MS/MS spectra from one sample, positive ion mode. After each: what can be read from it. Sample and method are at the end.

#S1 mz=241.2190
223.208[100] [C15H27O+ (loss of H2O)]
205.198[68] [C15H25+ (loss of 2 H2O)]
241.218[34] [C15H29O2+ (precursor)]
224.211[20]
149.134[19]
135.120[18]
95.087[17] [C7H11+ (loss of C8H18O2)]
121.104[15]
85.103[15] [C6H13+ (loss of C9H16O2)]
153.130[14] [C10H17O+ (loss of C5H12O)]
107.087[14] [C8H11+ (loss of C7H18O2)]
139.115[13]
181.199[13]
97.103[13] [C7H13+ (loss of C8H16O2)]
167.144[11] [C11H19O+ (loss of C4H10O)]
123.120[11]
125.100[10]
185.154[10] [C11H21O2+ (loss of C4H8)]
171.141[10] [C10H19O2+ (loss of C5H10)]
143.145[9] [C9H19O+ (loss of C6H10O)]
111.119[9] [C8H15+ (loss of C7H14O2)]
206.201[9]
163.150[8] [C12H19+ (loss of C3H10O2)]
97.068[8]
115.079[8]
113.100[7]
83.087[7] [C6H11+ (loss of C9H18O2)]
101.060[7] [C5H9O2+ (loss of C10H20)]
Interpretation: Likely formula C15H28O2 ([M+H]+, ion C15H29O2+). RT = 6.9 min

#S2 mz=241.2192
205.197[100] [C15H25+ (loss of 2 H2O)]
223.209[85] [C15H27O+ (loss of H2O)]
241.219[37] [C15H29O2+ (precursor)]
95.088[31] [C7H11+ (loss of C8H18O2)]
83.087[30] [C6H11+ (loss of C9H18O2)]
109.103[30] [C8H13+ (loss of C7H16O2)]
224.211[29]
153.131[29]
139.113[26] [C9H15O+ (loss of C6H14O)]
121.104[24] [C9H13+ (loss of C6H16O2)]
129.093[22] [C7H13O2+ (loss of C8H16)]
143.108[21] [C8H15O2+ (loss of C7H14)]
185.155[19] [C11H21O2+ (loss of C4H8)]
125.099[19] [C8H13O+ (loss of C7H16O)]
149.138[18]
150.139[18]
163.148[17] [C12H19+ (loss of C3H10O2)]
139.147[16]
111.078[16]
157.123[16] [C9H17O2+ (loss of C6H12)]
115.077[16] [C6H11O2+ (loss of C9H18)]
97.102[15] [C7H13+ (loss of C8H16O2)]
123.121[15]
135.120[15]
167.144[15] [C11H19O+ (loss of C4H10O)]
116.080[15]
206.198[13]
151.153[13]
Interpretation: Likely formula C15H28O2 ([M+H]+, ion C15H29O2+). RT = 6.9 min

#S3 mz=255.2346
237.225[100] [C16H29O+ (loss of H2O)]
219.213[91] [C16H27+ (loss of 2 H2O)]
255.235[36] [C16H31O2+ (precursor)]
163.150[27]
149.132[27]
125.097[26] [C8H13O+ (loss of C8H18O)]
238.227[24]
139.113[23] [C9H15O+ (loss of C7H16O)]
135.119[23] [C10H15+ (loss of C6H16O2)]
129.092[23] [C7H13O2+ (loss of C9H18)]
121.104[21]
85.104[20]
107.088[20]
167.145[20] [C11H19O+ (loss of C5H12O)]
171.140[19] [C10H19O2+ (loss of C6H12)]
143.108[19] [C8H15O2+ (loss of C8H16)]
220.218[19]
181.162[19]
185.156[18] [C11H21O2+ (loss of C5H10)]
153.130[17] [C10H17O+ (loss of C6H14O)]
97.067[16] [C6H9O+ (loss of C10H22O)]
115.077[16] [C6H11O2+ (loss of C10H20)]
195.214[15] [C14H27+ (loss of C2H4O2)]
199.166[14]
95.088[14]
83.088[13]
109.103[12] [C8H13+ (loss of C8H18O2)]
97.103[11] [C7H13+ (loss of C9H18O2)]
Interpretation: The ion is C16H31O2+. RT = 7.2 min

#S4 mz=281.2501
263.238[100] [C18H31O+ (loss of H2O)]
281.246[28]
245.229[26] [C18H29+ (loss of 2 H2O)]
95.088[19] [C7H11+ (loss of C11H22O2)]
165.128[19] [C11H17O+ (loss of C7H16O)]
207.178[18] [C14H23O+ (loss of C4H10O)]
133.104[17] [C10H13+ (loss of C8H20O2)]
111.120[16]
97.103[15] [C7H13+ (loss of C11H20O2)]
193.158[15] [C13H21O+ (loss of C5H12O)]
264.242[15]
175.150[14]
119.086[14] [C9H11+ (loss of C9H22O2)]
219.211[14] [C16H27+ (loss of C2H6O2)]
105.073[13]
109.103[13] [C8H13+ (loss of C10H20O2)]
125.135[13]
137.134[12] [C10H17+ (loss of C8H16O2)]
181.165[12]
101.058[12]
246.237[11]
197.155[10] [C12H21O2+ (loss of C6H12)]
179.181[10] [C13H23+ (loss of C5H10O2)]
197.191[9] [C13H25O+ (loss of C5H8O)]
176.152[9]
189.170[9]
163.149[9] [C12H19+ (loss of C6H14O2)]
153.165[9] [C11H21+ (loss of C7H12O2)]
Interpretation: The ion is C18H33O2+. RT = 7.5 min

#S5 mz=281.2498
263.238[100] [C18H31O+ (loss of H2O)]
245.226[56] [C18H29+ (loss of 2 H2O)]
97.103[43] [C7H13+ (loss of C11H20O2)]
161.132[27]
281.249[26] [C18H33O2+ (precursor)]
163.151[25]
95.086[23] [C7H11+ (loss of C11H22O2)]
175.154[21]
125.100[20]
193.163[19]
119.088[18] [C9H11+ (loss of C9H22O2)]
151.151[17] [C11H19+ (loss of C7H14O2)]
151.109[17]
165.128[16] [C11H17O+ (loss of C7H16O)]
199.171[16] [C12H23O2+ (loss of C6H10)]
133.099[16]
264.244[16]
121.106[16]
123.118[16] [C9H15+ (loss of C9H18O2)]
191.180[15] [C14H23+ (loss of C4H10O2)]
138.143[14]
111.118[13] [C8H15+ (loss of C10H18O2)]
177.173[13]
219.215[13] [C16H27+ (loss of C2H6O2)]
179.145[12] [C12H19O+ (loss of C6H14O)]
113.099[12]
180.091[12]
150.133[12]
Interpretation: The ion is C18H33O2+. RT = 7.5 min

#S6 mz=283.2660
265.255[100] [C18H33O+ (loss of H2O)]
247.244[80] [C18H31+ (loss of 2 H2O)]
283.265[39] [C18H35O2+ (precursor)]
153.131[25]
95.088[23] [C7H11+ (loss of C11H24O2)]
163.150[23]
121.104[22]
99.119[21] [C7H15+ (loss of C11H20O2)]
149.133[21] [C11H17+ (loss of C7H18O2)]
129.091[20] [C7H13O2+ (loss of C11H22)]
85.103[20] [C6H13+ (loss of C12H22O2)]
135.118[19] [C10H15+ (loss of C8H20O2)]
266.259[18]
139.114[18] [C9H15O+ (loss of C9H20O)]
199.170[18] [C12H23O2+ (loss of C6H12)]
125.099[17] [C8H13O+ (loss of C10H22O)]
115.077[17] [C6H11O2+ (loss of C12H24)]
248.249[17]
83.089[16]
177.169[15]
107.087[15] [C8H11+ (loss of C10H24O2)]
191.181[15]
157.124[14] [C9H17O2+ (loss of C9H18)]
195.175[14] [C13H23O+ (loss of C5H12O)]
111.118[14] [C8H15+ (loss of C10H20O2)]
167.147[12]
97.068[12]
137.136[12]
Interpretation: The ion is C18H35O2+. RT = 7.8 min

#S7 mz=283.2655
265.255[100] [C18H33O+ (loss of H2O)]
247.244[64] [C18H31+ (loss of 2 H2O)]
181.158[43]
153.130[33] [C10H17O+ (loss of C8H18O)]
149.135[32] [C11H17+ (loss of C7H18O2)]
85.103[29] [C6H13+ (loss of C12H22O2)]
163.151[24]
135.121[24]
266.260[23]
171.139[22] [C10H19O2+ (loss of C8H16)]
83.086[21] [C6H11+]
97.066[20] [C6H9O+ (loss of C12H26O)]
121.105[20]
283.267[20] [C18H35O2+ (precursor)]
199.172[20] [C12H23O2+ (loss of C6H12)]
177.170[20]
93.072[18]
107.090[17]
151.154[17]
115.077[16] [C6H11O2+ (loss of C12H24)]
125.098[16] [C8H13O+ (loss of C10H22O)]
99.123[16]
109.104[15] [C8H13+ (loss of C10H22O2)]
139.113[15] [C9H15O+ (loss of C9H20O)]
223.202[14]
227.206[14]
164.159[14]
209.198[14]
Interpretation: The ion is C18H35O2+. RT = 7.8 min

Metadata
Species: Homo sapiens
MS platform: maXis
Preparation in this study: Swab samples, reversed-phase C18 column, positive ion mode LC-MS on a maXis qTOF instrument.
Method: C18 column, positive mode, maXis
Material: skin swab, head
Data set: Surferbiome Morocco
